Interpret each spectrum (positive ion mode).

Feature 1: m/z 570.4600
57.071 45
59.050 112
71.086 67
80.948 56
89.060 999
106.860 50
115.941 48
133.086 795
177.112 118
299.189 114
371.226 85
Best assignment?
C29H64NO9+; most likely C29H60O9 as [M+NH4]+. No structure assigned. Class: Organooxygen compounds. RT = 444 s.
Chance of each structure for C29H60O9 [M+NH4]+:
  0.26 CCCCCCCCCCCC(C)OCCOCCOCCOCCOCCOCCOCCOCCO
  0.14 CCCCCCCCCCCCCOCCOCCOCCOCCOCCOCCOCCOCCO
  0.04 CCCCCCCCCCC(CC)OCCOCCOCCOCCOCCOCCOCCOCCO (in silico)
  0.03 CCCCCCC(CCCCCC)OCCOCCOCCOCCOCCOCCOCCOCCO (in silico)
  0.53 other
Peak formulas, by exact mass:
  m/z 177.112 C8H17O4+
  m/z 133.086 C6H13O3+
  m/z 89.060 C4H9O2+
  m/z 71.086 C5H11+
  m/z 59.050 C3H7O+
  m/z 57.071 C4H9+

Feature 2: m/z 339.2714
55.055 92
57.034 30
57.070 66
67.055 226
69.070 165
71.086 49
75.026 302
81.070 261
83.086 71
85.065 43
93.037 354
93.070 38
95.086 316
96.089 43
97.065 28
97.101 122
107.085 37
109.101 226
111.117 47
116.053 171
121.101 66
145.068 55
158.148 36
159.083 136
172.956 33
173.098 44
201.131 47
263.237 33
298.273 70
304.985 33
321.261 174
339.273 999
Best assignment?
Formula only (level 4): ion C21H39OS+; adduct uncertain. RT = 445 s.
Peak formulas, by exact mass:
  m/z 339.273 C21H39OS+ precursor
  m/z 321.261 C21H37S+
  m/z 263.237 C18H31O+
  m/z 201.131 C11H21OS+
  m/z 159.083 C8H15OS+
  m/z 145.068 C7H13OS+
  m/z 121.101 C9H13+
  m/z 111.117 C8H15+
  m/z 109.101 C8H13+
  m/z 107.085 C8H11+
  m/z 97.101 C7H13+
  m/z 97.065 C6H9O+
  m/z 95.086 C7H11+
  m/z 93.070 C7H9+
  m/z 93.037 C3H9OS+
  m/z 85.065 C5H9O+
  m/z 83.086 C6H11+
  m/z 81.070 C6H9+
  m/z 75.026 C3H7S+
  m/z 71.086 C5H11+
  m/z 69.070 C5H9+
  m/z 67.055 C5H7+
  m/z 57.070 C4H9+
  m/z 57.034 C3H5O+
  m/z 55.055 C4H7+

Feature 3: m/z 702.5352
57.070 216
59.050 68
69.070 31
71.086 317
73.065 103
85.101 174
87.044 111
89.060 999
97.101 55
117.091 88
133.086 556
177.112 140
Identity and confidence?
C35H76NO12+; most likely C35H72O12 as [M+NH4]+. No structure assigned. Class: Organooxygen compounds. RT = 446 s.
Chance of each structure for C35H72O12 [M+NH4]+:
  0.30 CCCCCCCCCCCCCOCCOCCOCCOCCOCCOCCOCCOCCOCCOCCOCCO
  0.08 CC(C)CCCCCCCCCCOCCOCCOCCOCCOCCOCCOCCOCCOCCOCCOCCO
  0.62 other
Peak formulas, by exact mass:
  m/z 177.112 C8H17O4+
  m/z 133.086 C6H13O3+
  m/z 117.091 C6H13O2+
  m/z 97.101 C7H13+
  m/z 89.060 C4H9O2+
  m/z 87.044 C4H7O2+
  m/z 85.101 C6H13+
  m/z 73.065 C4H9O+
  m/z 71.086 C5H11+
  m/z 59.050 C3H7O+
  m/z 57.070 C4H9+

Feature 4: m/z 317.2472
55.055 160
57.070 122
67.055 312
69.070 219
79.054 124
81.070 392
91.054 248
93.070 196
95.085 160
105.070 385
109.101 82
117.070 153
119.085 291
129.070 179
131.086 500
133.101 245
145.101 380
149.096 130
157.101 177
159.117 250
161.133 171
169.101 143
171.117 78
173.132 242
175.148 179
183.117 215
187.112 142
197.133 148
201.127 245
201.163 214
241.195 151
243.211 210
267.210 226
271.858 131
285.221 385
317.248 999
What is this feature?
Composition C21H33O2+; not identified further. RT = 448 s.
Peak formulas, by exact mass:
  m/z 317.248 C21H33O2+ precursor
  m/z 285.221 C20H29O+
  m/z 267.210 C20H27+
  m/z 243.211 C18H27+
  m/z 241.195 C18H25+
  m/z 201.163 C15H21+
  m/z 201.127 C14H17O+
  m/z 187.112 C13H15O+
  m/z 175.148 C13H19+
  m/z 173.132 C13H17+
  m/z 171.117 C13H15+
  m/z 169.101 C13H13+
  m/z 161.133 C12H17+
  m/z 159.117 C12H15+
  m/z 157.101 C12H13+
  m/z 149.096 C10H13O+
  m/z 145.101 C11H13+
  m/z 133.101 C10H13+
  m/z 131.086 C10H11+
  m/z 129.070 C10H9+
  m/z 119.085 C9H11+
  m/z 117.070 C9H9+
  m/z 109.101 C8H13+
  m/z 105.070 C8H9+
  m/z 95.085 C7H11+
  m/z 93.070 C7H9+
  m/z 91.054 C7H7+
  m/z 81.070 C6H9+
  m/z 79.054 C6H7+
  m/z 69.070 C5H9+
  m/z 67.055 C5H7+
  m/z 57.070 C4H9+
  m/z 55.055 C4H7+

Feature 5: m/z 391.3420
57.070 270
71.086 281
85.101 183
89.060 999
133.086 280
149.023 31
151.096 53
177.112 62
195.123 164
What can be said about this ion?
Composition C22H47O5+; not identified further. Class: Organooxygen compounds. RT = 454 s.
Peak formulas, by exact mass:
  m/z 195.123 C8H19O5+
  m/z 151.096 C6H15O4+
  m/z 85.101 C6H13+
  m/z 71.086 C5H11+
  m/z 57.070 C4H9+

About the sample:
Organism: Mus musculus
Mass spectrometer: Q Exactive
Extract: methanol-water (4:1)
Material: serum
Method: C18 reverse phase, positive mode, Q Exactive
Strain: C57BL/6N
Treatment: sleep deprivation
Study: ONR Primary - plasma
MassIVE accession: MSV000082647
